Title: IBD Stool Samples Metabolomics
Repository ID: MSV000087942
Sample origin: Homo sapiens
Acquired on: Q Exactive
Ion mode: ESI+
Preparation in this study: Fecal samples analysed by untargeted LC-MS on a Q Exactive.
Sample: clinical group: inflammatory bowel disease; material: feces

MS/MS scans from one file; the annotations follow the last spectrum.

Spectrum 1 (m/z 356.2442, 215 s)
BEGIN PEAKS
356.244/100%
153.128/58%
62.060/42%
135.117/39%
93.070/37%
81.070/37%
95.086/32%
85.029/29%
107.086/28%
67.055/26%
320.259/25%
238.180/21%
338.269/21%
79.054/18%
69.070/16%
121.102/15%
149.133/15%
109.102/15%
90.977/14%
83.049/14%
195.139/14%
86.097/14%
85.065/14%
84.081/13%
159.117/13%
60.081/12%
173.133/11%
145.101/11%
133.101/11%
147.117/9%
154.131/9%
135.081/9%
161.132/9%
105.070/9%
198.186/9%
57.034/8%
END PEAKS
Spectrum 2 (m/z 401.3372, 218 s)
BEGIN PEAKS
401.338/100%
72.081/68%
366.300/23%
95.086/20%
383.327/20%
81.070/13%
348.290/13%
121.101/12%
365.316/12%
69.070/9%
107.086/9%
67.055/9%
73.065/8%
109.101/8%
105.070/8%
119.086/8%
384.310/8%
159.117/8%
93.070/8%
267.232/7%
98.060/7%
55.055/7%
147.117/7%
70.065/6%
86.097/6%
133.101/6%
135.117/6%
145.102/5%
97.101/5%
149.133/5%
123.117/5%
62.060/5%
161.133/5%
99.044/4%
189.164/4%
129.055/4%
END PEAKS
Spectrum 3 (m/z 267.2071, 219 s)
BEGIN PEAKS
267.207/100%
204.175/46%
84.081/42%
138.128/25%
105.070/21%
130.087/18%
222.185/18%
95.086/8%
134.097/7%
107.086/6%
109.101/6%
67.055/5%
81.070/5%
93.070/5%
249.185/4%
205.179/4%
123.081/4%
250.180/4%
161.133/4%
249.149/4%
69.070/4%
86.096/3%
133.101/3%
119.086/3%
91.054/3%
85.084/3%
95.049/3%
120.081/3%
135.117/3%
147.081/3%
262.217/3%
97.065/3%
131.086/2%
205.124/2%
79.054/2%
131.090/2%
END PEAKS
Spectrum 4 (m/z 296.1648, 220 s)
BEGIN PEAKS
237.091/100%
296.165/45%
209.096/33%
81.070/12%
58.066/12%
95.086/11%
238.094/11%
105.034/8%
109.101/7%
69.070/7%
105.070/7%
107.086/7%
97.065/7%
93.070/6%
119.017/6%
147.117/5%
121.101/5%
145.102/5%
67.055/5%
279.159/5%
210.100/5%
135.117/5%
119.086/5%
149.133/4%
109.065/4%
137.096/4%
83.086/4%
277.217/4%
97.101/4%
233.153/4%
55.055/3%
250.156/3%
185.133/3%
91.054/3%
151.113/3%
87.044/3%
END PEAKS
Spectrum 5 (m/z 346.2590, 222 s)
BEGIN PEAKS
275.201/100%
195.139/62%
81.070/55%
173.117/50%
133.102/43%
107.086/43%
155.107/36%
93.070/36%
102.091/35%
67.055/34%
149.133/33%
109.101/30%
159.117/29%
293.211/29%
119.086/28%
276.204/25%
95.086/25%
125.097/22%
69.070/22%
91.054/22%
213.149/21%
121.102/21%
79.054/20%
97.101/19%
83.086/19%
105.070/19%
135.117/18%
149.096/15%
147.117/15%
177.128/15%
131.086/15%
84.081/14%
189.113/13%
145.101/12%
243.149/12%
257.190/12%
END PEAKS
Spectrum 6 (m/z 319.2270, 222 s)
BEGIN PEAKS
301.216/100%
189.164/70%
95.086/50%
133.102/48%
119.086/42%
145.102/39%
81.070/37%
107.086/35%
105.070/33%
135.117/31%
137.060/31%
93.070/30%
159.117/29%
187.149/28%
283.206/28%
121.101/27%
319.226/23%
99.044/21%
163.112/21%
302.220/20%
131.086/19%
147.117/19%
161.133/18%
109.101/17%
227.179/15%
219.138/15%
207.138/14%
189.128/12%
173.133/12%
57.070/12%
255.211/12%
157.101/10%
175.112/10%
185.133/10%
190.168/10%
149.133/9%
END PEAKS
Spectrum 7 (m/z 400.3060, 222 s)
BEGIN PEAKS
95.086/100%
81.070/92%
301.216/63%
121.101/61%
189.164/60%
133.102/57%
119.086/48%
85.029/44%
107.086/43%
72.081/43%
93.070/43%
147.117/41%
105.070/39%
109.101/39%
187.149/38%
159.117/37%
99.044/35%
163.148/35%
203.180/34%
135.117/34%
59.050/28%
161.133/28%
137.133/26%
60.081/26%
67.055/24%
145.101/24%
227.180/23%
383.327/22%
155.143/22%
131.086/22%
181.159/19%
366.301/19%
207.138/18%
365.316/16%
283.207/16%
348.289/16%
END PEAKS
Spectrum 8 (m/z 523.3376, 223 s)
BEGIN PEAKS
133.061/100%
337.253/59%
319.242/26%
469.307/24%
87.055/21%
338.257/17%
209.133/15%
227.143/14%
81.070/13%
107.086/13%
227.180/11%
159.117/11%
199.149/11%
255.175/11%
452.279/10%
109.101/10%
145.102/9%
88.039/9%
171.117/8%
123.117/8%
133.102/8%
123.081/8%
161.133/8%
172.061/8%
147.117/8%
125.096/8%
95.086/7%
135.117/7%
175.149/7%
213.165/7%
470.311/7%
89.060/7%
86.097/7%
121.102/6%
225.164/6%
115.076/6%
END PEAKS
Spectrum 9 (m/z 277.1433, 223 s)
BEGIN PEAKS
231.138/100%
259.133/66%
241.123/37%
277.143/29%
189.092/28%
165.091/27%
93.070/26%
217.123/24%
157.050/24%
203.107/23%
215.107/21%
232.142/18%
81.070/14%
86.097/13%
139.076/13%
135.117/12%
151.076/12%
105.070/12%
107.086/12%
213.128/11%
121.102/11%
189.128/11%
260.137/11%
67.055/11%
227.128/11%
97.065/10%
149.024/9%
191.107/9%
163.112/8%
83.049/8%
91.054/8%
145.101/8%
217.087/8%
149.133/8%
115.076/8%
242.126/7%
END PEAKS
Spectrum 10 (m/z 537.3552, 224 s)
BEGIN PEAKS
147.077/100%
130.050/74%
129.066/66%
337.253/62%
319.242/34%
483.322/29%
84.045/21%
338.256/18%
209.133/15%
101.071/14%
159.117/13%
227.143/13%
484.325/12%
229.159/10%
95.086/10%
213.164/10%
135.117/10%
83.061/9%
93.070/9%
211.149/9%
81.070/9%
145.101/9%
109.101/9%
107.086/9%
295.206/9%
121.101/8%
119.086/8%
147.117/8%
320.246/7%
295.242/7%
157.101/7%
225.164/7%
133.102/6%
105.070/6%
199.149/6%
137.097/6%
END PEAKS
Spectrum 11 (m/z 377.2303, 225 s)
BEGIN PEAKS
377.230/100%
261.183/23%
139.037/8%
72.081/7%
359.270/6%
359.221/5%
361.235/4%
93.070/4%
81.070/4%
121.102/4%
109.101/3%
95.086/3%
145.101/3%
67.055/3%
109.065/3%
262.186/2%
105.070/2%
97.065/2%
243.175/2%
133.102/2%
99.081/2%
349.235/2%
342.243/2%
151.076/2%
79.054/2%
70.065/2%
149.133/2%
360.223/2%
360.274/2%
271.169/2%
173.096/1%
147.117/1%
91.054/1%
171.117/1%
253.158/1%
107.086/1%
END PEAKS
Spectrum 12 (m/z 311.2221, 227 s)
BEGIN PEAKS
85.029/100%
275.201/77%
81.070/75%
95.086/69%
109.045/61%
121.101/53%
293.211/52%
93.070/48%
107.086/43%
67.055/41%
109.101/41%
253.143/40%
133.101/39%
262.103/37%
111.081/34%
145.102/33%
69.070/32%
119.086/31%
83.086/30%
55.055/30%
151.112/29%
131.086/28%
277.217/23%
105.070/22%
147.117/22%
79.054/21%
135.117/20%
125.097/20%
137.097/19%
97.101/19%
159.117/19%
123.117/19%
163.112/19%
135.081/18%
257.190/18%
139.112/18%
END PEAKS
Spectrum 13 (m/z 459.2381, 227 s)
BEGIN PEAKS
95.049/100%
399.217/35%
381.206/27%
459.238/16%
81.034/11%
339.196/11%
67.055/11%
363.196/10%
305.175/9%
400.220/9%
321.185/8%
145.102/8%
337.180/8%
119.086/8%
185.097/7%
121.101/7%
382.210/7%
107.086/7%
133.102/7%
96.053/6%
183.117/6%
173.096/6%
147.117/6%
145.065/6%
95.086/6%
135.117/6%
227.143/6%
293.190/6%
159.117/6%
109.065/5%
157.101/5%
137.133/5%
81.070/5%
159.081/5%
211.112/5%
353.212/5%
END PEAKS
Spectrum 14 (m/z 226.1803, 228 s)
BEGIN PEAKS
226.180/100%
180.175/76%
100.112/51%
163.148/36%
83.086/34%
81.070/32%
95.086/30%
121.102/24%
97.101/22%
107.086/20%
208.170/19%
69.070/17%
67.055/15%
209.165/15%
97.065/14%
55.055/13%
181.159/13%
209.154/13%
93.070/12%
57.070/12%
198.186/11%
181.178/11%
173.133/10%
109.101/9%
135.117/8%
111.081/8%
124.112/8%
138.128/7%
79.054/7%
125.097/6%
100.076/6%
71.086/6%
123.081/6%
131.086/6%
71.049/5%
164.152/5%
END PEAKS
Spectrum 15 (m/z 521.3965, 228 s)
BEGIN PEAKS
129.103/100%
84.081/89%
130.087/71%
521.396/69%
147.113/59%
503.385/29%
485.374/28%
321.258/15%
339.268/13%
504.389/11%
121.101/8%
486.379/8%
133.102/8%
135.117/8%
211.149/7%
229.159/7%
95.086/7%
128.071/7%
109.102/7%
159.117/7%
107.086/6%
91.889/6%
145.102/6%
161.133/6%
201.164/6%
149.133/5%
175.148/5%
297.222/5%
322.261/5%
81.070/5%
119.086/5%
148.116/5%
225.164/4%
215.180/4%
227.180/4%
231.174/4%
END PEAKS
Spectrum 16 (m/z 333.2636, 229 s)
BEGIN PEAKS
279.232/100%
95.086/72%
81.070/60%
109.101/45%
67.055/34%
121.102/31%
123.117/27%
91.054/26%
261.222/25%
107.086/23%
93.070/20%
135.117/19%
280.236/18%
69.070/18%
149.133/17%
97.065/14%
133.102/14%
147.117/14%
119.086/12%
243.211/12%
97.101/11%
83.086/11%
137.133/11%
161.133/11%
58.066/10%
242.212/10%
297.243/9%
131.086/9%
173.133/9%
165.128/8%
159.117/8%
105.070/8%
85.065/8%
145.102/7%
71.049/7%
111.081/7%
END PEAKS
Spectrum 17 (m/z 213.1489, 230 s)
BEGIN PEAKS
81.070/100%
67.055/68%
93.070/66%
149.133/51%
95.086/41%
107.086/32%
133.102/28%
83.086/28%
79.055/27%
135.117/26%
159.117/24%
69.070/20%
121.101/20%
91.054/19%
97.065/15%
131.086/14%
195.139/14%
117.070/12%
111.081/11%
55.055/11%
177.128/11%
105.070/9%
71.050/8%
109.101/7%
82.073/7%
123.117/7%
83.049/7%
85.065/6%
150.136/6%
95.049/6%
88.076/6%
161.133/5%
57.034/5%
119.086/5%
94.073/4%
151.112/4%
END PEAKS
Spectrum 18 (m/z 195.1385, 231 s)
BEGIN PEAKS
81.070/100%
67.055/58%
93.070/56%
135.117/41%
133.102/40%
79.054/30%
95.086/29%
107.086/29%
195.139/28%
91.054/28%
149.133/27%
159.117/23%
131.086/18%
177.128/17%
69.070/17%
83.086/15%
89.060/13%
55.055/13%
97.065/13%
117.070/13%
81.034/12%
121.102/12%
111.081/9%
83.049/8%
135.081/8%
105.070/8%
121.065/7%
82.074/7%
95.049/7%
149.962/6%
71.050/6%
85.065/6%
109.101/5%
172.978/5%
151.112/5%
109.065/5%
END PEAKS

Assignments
1 (356.2442): Lipid: CAR 12:2;O (C19H33NO5, [M+H]+).
Assigned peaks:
- 57.034 C3H5O+
- 60.081 C3H10N+
- 62.060 C2H8NO+
- 67.055 C5H7+
- 69.070 C5H9+
- 79.054 C6H7+
- 81.070 C6H9+
- 83.049 C5H7O+
- 84.081 C5H10N+
- 85.029 C4H5O2+
- 85.065 C5H9O+
- 86.097 C5H12N+
- 93.070 C7H9+
- 95.086 C7H11+
- 105.070 C8H9+
- 107.086 C8H11+
- 109.102 C8H13+
- 121.102 C9H13+
- 133.101 C10H13+
- 135.081 C9H11O+
- 135.117 C10H15+
- 145.101 C11H13+
- 147.117 C11H15+
- 149.133 C11H17+
- 153.128 C10H17O+
- 159.117 C12H15+
- 161.132 C12H17+
- 173.133 C13H17+
- 195.139 C12H19O2+
- 198.186 C12H24NO+
- 238.180 C14H24NO2+
- 356.244 C19H34NO5+ (precursor)
2 (401.3372): C22H45N2O4+; most likely C22H44N2O4 as [M+H]+. No structure assigned.
Assigned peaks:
- 55.055 C4H7+
- 62.060 C2H8NO+
- 67.055 C5H7+
- 69.070 C5H9+
- 70.065 C4H8N+
- 72.081 C4H10N+
- 73.065 C4H9O+
- 81.070 C6H9+
- 86.097 C5H12N+
- 93.070 C7H9+
- 95.086 C7H11+
- 97.101 C7H13+
- 98.060 C5H8NO+
- 99.044 C5H7O2+
- 105.070 C8H9+
- 107.086 C8H11+
- 109.101 C8H13+
- 119.086 C9H11+
- 121.101 C9H13+
- 123.117 C9H15+
- 129.055 C6H9O3+
- 133.101 C10H13+
- 135.117 C10H15+
- 145.102 C11H13+
- 147.117 C11H15+
- 149.133 C11H17+
- 159.117 C12H15+
- 161.133 C12H17+
- 189.164 C14H21+
- 267.232 C17H31O2+
- 348.290 C22H38NO2+ (2 H2O + NH3 lost)
- 365.316 C22H41N2O2+ (2 H2O lost)
- 366.300 C22H40NO3+ (H2O + NH3 lost)
- 383.327 C22H43N2O3+ (H2O lost)
- 384.310 C22H42NO4+ (NH3 lost)
- 401.338 C22H45N2O4+ (precursor)
3 (267.2071): Tentative composition C15H27N2O2+. Another ion of the same compound would help confirm this.
Assigned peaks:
- 67.055 C5H7+
- 69.070 C5H9+
- 79.054 C6H7+
- 81.070 C6H9+
- 84.081 C5H10N+
- 86.096 C5H12N+
- 91.054 C7H7+
- 93.070 C7H9+
- 95.049 C6H7O+
- 95.086 C7H11+
- 97.065 C6H9O+
- 105.070 C8H9+
- 107.086 C8H11+
- 109.101 C8H13+
- 119.086 C9H11+
- 120.081 C8H10N+
- 123.081 C8H11O+
- 130.087 C6H12NO2+
- 131.086 C10H11+
- 133.101 C10H13+
- 134.097 C9H12N+
- 135.117 C10H15+
- 138.128 C9H16N+
- 161.133 C12H17+
- 204.175 C14H22N+ (CH5NO2 lost)
- 222.185 C14H24NO+ (CH3NO lost)
- 250.180 C15H24NO2+ (NH3 lost)
- 267.207 C15H27N2O2+ (precursor)
4 (296.1648): Composition C19H22NO2+; not identified further.
Assigned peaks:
- 58.066 C3H8N+
- 67.055 C5H7+
- 69.070 C5H9+
- 81.070 C6H9+
- 83.086 C6H11+
- 93.070 C7H9+
- 95.086 C7H11+
- 97.065 C6H9O+
- 105.034 C7H5O+
- 105.070 C8H9+
- 107.086 C8H11+
- 109.065 C7H9O+
- 109.101 C8H13+
- 119.086 C9H11+
- 121.101 C9H13+
- 135.117 C10H15+
- 137.096 C9H13O+
- 145.102 C11H13+
- 147.117 C11H15+
- 149.133 C11H17+
- 209.096 C15H13O+ (C4H9NO lost)
- 237.091 C16H13O2+ (C3H9N lost)
- 296.165 C19H22NO2+ (precursor)
5 (346.2590): Composition C18H36NO5+; not identified further. Likely class: Fatty Acyls.
Assigned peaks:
- 67.055 C5H7+
- 69.070 C5H9+
- 79.054 C6H7+
- 81.070 C6H9+
- 83.086 C6H11+
- 91.054 C7H7+
- 93.070 C7H9+
- 95.086 C7H11+
- 97.101 C7H13+
- 105.070 C8H9+
- 107.086 C8H11+
- 109.101 C8H13+
- 119.086 C9H11+
- 121.102 C9H13+
- 125.097 C8H13O+
- 131.086 C10H11+
- 133.102 C10H13+
- 135.117 C10H15+
- 145.101 C11H13+
- 147.117 C11H15+
- 149.096 C10H13O+
- 149.133 C11H17+
- 155.107 C9H15O2+
- 159.117 C12H15+
- 173.117 C9H17O3+
- 177.128 C12H17O+
- 189.113 C9H17O4+
- 213.149 C12H21O3+
- 257.190 C18H25O+ (H11NO4 lost)
- 275.201 C18H27O2+ (H9NO3 lost)
- 293.211 C18H29O3+ (2 H2O + NH3 lost)
6 (319.2270): Composition C20H31O3+; not identified further.
Assigned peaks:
- 57.070 C4H9+
- 81.070 C6H9+
- 93.070 C7H9+
- 95.086 C7H11+
- 99.044 C5H7O2+
- 105.070 C8H9+
- 107.086 C8H11+
- 109.101 C8H13+
- 119.086 C9H11+
- 121.101 C9H13+
- 131.086 C10H11+
- 133.102 C10H13+
- 135.117 C10H15+
- 137.060 C8H9O2+
- 145.102 C11H13+
- 147.117 C11H15+
- 149.133 C11H17+
- 157.101 C12H13+
- 159.117 C12H15+
- 161.133 C12H17+
- 163.112 C11H15O+
- 173.133 C13H17+
- 175.112 C12H15O+
- 185.133 C14H17+
- 187.149 C14H19+
- 189.128 C13H17O+
- 189.164 C14H21+
- 207.138 C13H19O2+
- 219.138 C14H19O2+
- 227.179 C17H23+ (C3H8O3 lost)
- 255.211 C19H27+ (CH2O2 + H2O lost)
- 283.206 C20H27O+ (2 H2O lost)
- 301.216 C20H29O2+ (H2O lost)
- 319.226 C20H31O3+ (precursor)
7 (400.3060): Level 3: CAR 15:1;O | C22H41NO5 | [M+H]+.
Assigned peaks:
- 59.050 C3H7O+
- 60.081 C3H10N+
- 67.055 C5H7+
- 72.081 C4H10N+
- 81.070 C6H9+
- 85.029 C4H5O2+
- 93.070 C7H9+
- 95.086 C7H11+
- 99.044 C5H7O2+
- 105.070 C8H9+
- 107.086 C8H11+
- 109.101 C8H13+
- 119.086 C9H11+
- 121.101 C9H13+
- 131.086 C10H11+
- 133.102 C10H13+
- 135.117 C10H15+
- 137.133 C10H17+
- 145.101 C11H13+
- 147.117 C11H15+
- 155.143 C10H19O+
- 159.117 C12H15+
- 161.133 C12H17+
- 163.148 C12H19+
- 181.159 C12H21O+
- 187.149 C14H19+
- 189.164 C14H21+
- 203.180 C15H23+
- 207.138 C13H19O2+
- 283.207 C20H27O+
- 301.216 C20H29O2+ (C2H13NO3 lost)
8 (523.3376): Tentative: Asn-CA (C28H46N2O7, [M+H]+), CC(CCC(=O)NC(CC(N)=O)C(=O)O)C1CCC2C3C(O)CC4CC(O)CCC4(C)C3CC(O)C12C, or a close isomer. The spectrum does not separate it from Asn-aMCA (CC(CCC(=O)NC(CC(N)=O)C(=O)O)C1CCC2C3C(O)C(O)C4CC(O)CCC4(C)C3CCC12C).
Assigned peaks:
- 81.070 C6H9+
- 87.055 C3H7N2O+
- 88.039 C3H6NO2+
- 95.086 C7H11+
- 107.086 C8H11+
- 121.102 C9H13+
- 133.061 C4H9N2O3+
- 133.102 C10H13+
- 145.102 C11H13+
- 147.117 C11H15+
- 159.117 C12H15+
- 171.117 C13H15+
- 172.061 C7H10NO4+
- 199.149 C15H19+
- 209.133 C16H17+
- 213.165 C16H21+
- 225.164 C17H21+
- 227.143 C16H19O+
- 227.180 C17H23+
- 255.175 C18H23O+
- 452.279 C28H38NO4+ (H9NO3 lost)
- 469.307 C28H41N2O4+ (3 H2O lost)
9 (277.1433): Level 4: C16H21O4+.
Assigned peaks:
- 67.055 C5H7+
- 81.070 C6H9+
- 83.049 C5H7O+
- 91.054 C7H7+
- 93.070 C7H9+
- 97.065 C6H9O+
- 105.070 C8H9+
- 107.086 C8H11+
- 115.076 C6H11O2+
- 121.102 C9H13+
- 135.117 C10H15+
- 139.076 C8H11O2+
- 145.101 C11H13+
- 149.024 C8H5O3+
- 149.133 C11H17+
- 151.076 C9H11O2+
- 157.050 C7H9O4+
- 163.112 C11H15O+
- 165.091 C10H13O2+
- 189.092 C12H13O2+ (C4H8O2 lost)
- 189.128 C13H17O+ (C3H4O3 lost)
- 191.107 C12H15O2+ (C4H6O2 lost)
- 203.107 C13H15O2+ (C3H6O2 lost)
- 213.128 C15H17O+ (CH2O2 + H2O lost)
- 215.107 C14H15O2+ (C2H6O2 lost)
- 217.087 C13H13O3+ (C3H8O lost)
- 217.123 C14H17O2+ (C2H4O2 lost)
- 227.128 C12H19O4+ (C4H2 lost)
- 231.138 C15H19O2+ (CH2O2 lost)
- 241.123 C16H17O2+ (2 H2O lost)
- 259.133 C16H19O3+ (H2O lost)
- 277.143 C16H21O4+ (precursor)
10 (537.3552): Tentative: Gln-CA (C29H48N2O7, [M+H]+), CC(CCC(=O)NC(CCC(N)=O)C(=O)O)C1CCC2C3C(O)CC4CC(O)CCC4(C)C3CC(O)C12C, or a close isomer. Alternative with the same formula: Gln-aMCA (CC(CCC(=O)NC(CCC(N)=O)C(=O)O)C1CCC2C3C(O)C(O)C4CC(O)CCC4(C)C3CCC12C).
Assigned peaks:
- 83.061 C4H7N2+
- 84.045 C4H6NO+
- 95.086 C7H11+
- 101.071 C4H9N2O+
- 107.086 C8H11+
- 119.086 C9H11+
- 129.066 C5H9N2O2+
- 130.050 C5H8NO3+
- 145.101 C11H13+
- 147.077 C5H11N2O3+
- 159.117 C12H15+
- 199.149 C15H19+
- 209.133 C16H17+
- 211.149 C16H19+
- 213.164 C16H21+
- 225.164 C17H21+
- 227.143 C16H19O+
- 229.159 C16H21O+
- 295.206 C21H27O+
- 295.242 C22H31+
- 483.322 C29H43N2O4+ (3 H2O lost)
11 (377.2303): C20H34NaO5+; most likely C20H34O5 as [M+Na]+. No structure assigned.
Assigned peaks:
- 67.055 C5H7+
- 79.054 C6H7+
- 81.070 C6H9+
- 91.054 C7H7+
- 93.070 C7H9+
- 95.086 C7H11+
- 97.065 C6H9O+
- 99.081 C6H11O+
- 105.070 C8H9+
- 107.086 C8H11+
- 109.065 C7H9O+
- 109.101 C8H13+
- 121.102 C9H13+
- 133.102 C10H13+
- 139.037 C5H8NaO3+
- 145.101 C11H13+
- 147.117 C11H15+
- 149.133 C11H17+
- 151.076 C9H11O2+
- 171.117 C13H15+
- 173.096 C12H13O+
- 243.175 C17H23O+
- 253.158 C18H21O+
- 261.183 C15H26NaO2+
- 271.169 C18H23O2+
- 349.235 C19H34NaO4+ (CO lost)
- 359.221 C20H32NaO4+ (H2O lost)
- 377.230 C20H34NaO5+ (precursor)
12 (311.2221): Composition C18H31O4+; not identified further.
Assigned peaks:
- 55.055 C4H7+
- 67.055 C5H7+
- 69.070 C5H9+
- 79.054 C6H7+
- 81.070 C6H9+
- 83.086 C6H11+
- 85.029 C4H5O2+
- 93.070 C7H9+
- 95.086 C7H11+
- 97.101 C7H13+
- 105.070 C8H9+
- 107.086 C8H11+
- 109.101 C8H13+
- 111.081 C7H11O+
- 119.086 C9H11+
- 121.101 C9H13+
- 123.117 C9H15+
- 125.097 C8H13O+
- 131.086 C10H11+
- 133.101 C10H13+
- 135.081 C9H11O+
- 135.117 C10H15+
- 137.097 C9H13O+
- 139.112 C9H15O+
- 145.102 C11H13+
- 147.117 C11H15+
- 151.112 C10H15O+
- 159.117 C12H15+
- 163.112 C11H15O+
- 253.143 C14H21O4+ (C4H10 lost)
- 257.190 C18H25O+ (3 H2O lost)
- 275.201 C18H27O2+ (2 H2O lost)
- 293.211 C18H29O3+ (H2O lost)
13 (459.2381): Composition C26H35O7+; not identified further.
Assigned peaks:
- 67.055 C5H7+
- 81.034 C5H5O+
- 81.070 C6H9+
- 95.049 C6H7O+
- 95.086 C7H11+
- 107.086 C8H11+
- 109.065 C7H9O+
- 119.086 C9H11+
- 121.101 C9H13+
- 133.102 C10H13+
- 135.117 C10H15+
- 137.133 C10H17+
- 145.065 C10H9O+
- 145.102 C11H13+
- 147.117 C11H15+
- 157.101 C12H13+
- 159.081 C11H11O+
- 159.117 C12H15+
- 173.096 C12H13O+
- 183.117 C14H15+
- 185.097 C13H13O+
- 211.112 C15H15O+
- 227.143 C16H19O+
- 293.190 C21H25O+
- 305.175 C18H25O4+
- 321.185 C22H25O2+
- 337.180 C22H25O3+
- 339.196 C22H27O3+
- 353.212 C23H29O3+
- 363.196 C24H27O3+ (C2H8O4 lost)
- 381.206 C24H29O4+ (C2H6O3 lost)
- 399.217 C24H31O5+ (C2H4O2 lost)
- 459.238 C26H35O7+ (precursor)
14 (226.1803): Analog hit: FA 13:1;O2 | [M+H-H2O]+ | delta -0.9840 | +HN -O. That gives C13H24NO2+. The formula is firmer than the structure.
Assigned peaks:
- 55.055 C4H7+
- 57.070 C4H9+
- 67.055 C5H7+
- 69.070 C5H9+
- 71.049 C4H7O+
- 71.086 C5H11+
- 79.054 C6H7+
- 81.070 C6H9+
- 83.086 C6H11+
- 93.070 C7H9+
- 95.086 C7H11+
- 97.065 C6H9O+
- 97.101 C7H13+
- 100.076 C5H10NO+
- 107.086 C8H11+
- 109.101 C8H13+
- 111.081 C7H11O+
- 121.102 C9H13+
- 124.112 C8H14N+
- 125.097 C8H13O+
- 135.117 C10H15+ (C3H9NO2 lost)
- 138.128 C9H16N+ (C4H8O2 lost)
- 163.148 C12H19+ (CH5NO2 lost)
- 180.175 C12H22N+ (CH2O2 lost)
- 181.159 C12H21O+ (CH3NO lost)
- 226.180 C13H24NO2+ (precursor)
15 (521.3965): C30H53N2O5+; most likely C30H52N2O5 as [M+H]+. No structure assigned. Likely class: Steroids and steroid derivatives.
Assigned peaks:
- 81.070 C6H9+
- 84.081 C5H10N+
- 95.086 C7H11+
- 107.086 C8H11+
- 109.102 C8H13+
- 119.086 C9H11+
- 121.101 C9H13+
- 128.071 C6H10NO2+
- 129.103 C6H13N2O+
- 130.087 C6H12NO2+
- 133.102 C10H13+
- 135.117 C10H15+
- 145.102 C11H13+
- 147.113 C6H15N2O2+
- 149.133 C11H17+
- 159.117 C12H15+
- 161.133 C12H17+
- 175.148 C13H19+
- 201.164 C15H21+
- 211.149 C16H19+
- 215.180 C16H23+
- 225.164 C17H21+
- 227.180 C17H23+
- 229.159 C16H21O+
- 231.174 C16H23O+
- 485.374 C30H49N2O3+ (2 H2O lost)
- 503.385 C30H51N2O4+ (H2O lost)
- 521.396 C30H53N2O5+ (precursor)
16 (333.2636): C18H37O5+; most likely C18H36O5 as [M+H]+. No structure assigned.
Assigned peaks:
- 67.055 C5H7+
- 69.070 C5H9+
- 71.049 C4H7O+
- 81.070 C6H9+
- 83.086 C6H11+
- 85.065 C5H9O+
- 91.054 C7H7+
- 93.070 C7H9+
- 95.086 C7H11+
- 97.065 C6H9O+
- 97.101 C7H13+
- 105.070 C8H9+
- 107.086 C8H11+
- 109.101 C8H13+
- 111.081 C7H11O+
- 119.086 C9H11+
- 121.102 C9H13+
- 123.117 C9H15+
- 131.086 C10H11+
- 133.102 C10H13+
- 135.117 C10H15+
- 137.133 C10H17+
- 145.102 C11H13+
- 147.117 C11H15+
- 149.133 C11H17+
- 159.117 C12H15+
- 161.133 C12H17+
- 165.128 C11H17O+
- 173.133 C13H17+
- 243.211 C18H27+ (H10O5 lost)
- 261.222 C18H29O+ (H8O4 lost)
- 279.232 C18H31O2+ (3 H2O lost)
- 297.243 C18H33O3+ (2 H2O lost)
Candidates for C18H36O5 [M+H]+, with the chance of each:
- CCCCCC(O)C(O)CC(O)CCCCCCCCC(=O)O (in silico): 5%
- 9,10,13-trihydroxystearic acid, CCCCCC(O)CCC(O)C(O)CCCCCCCC(=O)O: 4%
- 9,12,13-trihydroxyoctadecanoic acid, CCCCCC(O)C(O)CCC(O)CCCCCCCC(=O)O (in silico): 3%
- other: 88%
17 (213.1489): Composition C12H21O3+; not identified further.
Assigned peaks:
- 55.055 C4H7+
- 57.034 C3H5O+
- 67.055 C5H7+
- 69.070 C5H9+
- 71.050 C4H7O+
- 79.055 C6H7+
- 81.070 C6H9+
- 83.049 C5H7O+
- 83.086 C6H11+
- 85.065 C5H9O+
- 91.054 C7H7+
- 93.070 C7H9+
- 95.049 C6H7O+
- 95.086 C7H11+
- 97.065 C6H9O+
- 105.070 C8H9+
- 107.086 C8H11+
- 109.101 C8H13+
- 111.081 C7H11O+
- 117.070 C9H9+ (C3H12O3 lost)
- 119.086 C9H11+ (C3H10O3 lost)
- 121.101 C9H13+ (C3H8O3 lost)
- 123.117 C9H15+ (C3H6O3 lost)
- 131.086 C10H11+ (C2H10O3 lost)
- 133.102 C10H13+ (C2H8O3 lost)
- 135.117 C10H15+ (C2H6O3 lost)
- 149.133 C11H17+ (CH2O2 + H2O lost)
- 159.117 C12H15+ (3 H2O lost)
- 177.128 C12H17O+ (2 H2O lost)
- 195.139 C12H19O2+ (H2O lost)
18 (195.1385): Composition C12H19O2+; not identified further.
Assigned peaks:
- 55.055 C4H7+
- 67.055 C5H7+
- 69.070 C5H9+
- 71.050 C4H7O+
- 79.054 C6H7+
- 81.034 C5H5O+
- 81.070 C6H9+
- 83.049 C5H7O+
- 83.086 C6H11+
- 85.065 C5H9O+
- 91.054 C7H7+
- 93.070 C7H9+
- 95.049 C6H7O+
- 95.086 C7H11+
- 97.065 C6H9O+ (C6H10O lost)
- 105.070 C8H9+ (C4H10O2 lost)
- 107.086 C8H11+ (C4H8O2 lost)
- 109.065 C7H9O+ (C5H10O lost)
- 109.101 C8H13+ (C4H6O2 lost)
- 111.081 C7H11O+ (C5H8O lost)
- 117.070 C9H9+ (C3H10O2 lost)
- 121.065 C8H9O+ (C4H10O lost)
- 121.102 C9H13+ (C3H6O2 lost)
- 131.086 C10H11+ (C2H8O2 lost)
- 133.102 C10H13+ (C2H6O2 lost)
- 135.081 C9H11O+ (C3H8O lost)
- 135.117 C10H15+ (C2H4O2 lost)
- 149.133 C11H17+ (CH2O2 lost)
- 151.112 C10H15O+ (C2H4O lost)
- 159.117 C12H15+ (2 H2O lost)
- 177.128 C12H17O+ (H2O lost)
- 195.139 C12H19O2+ (precursor)
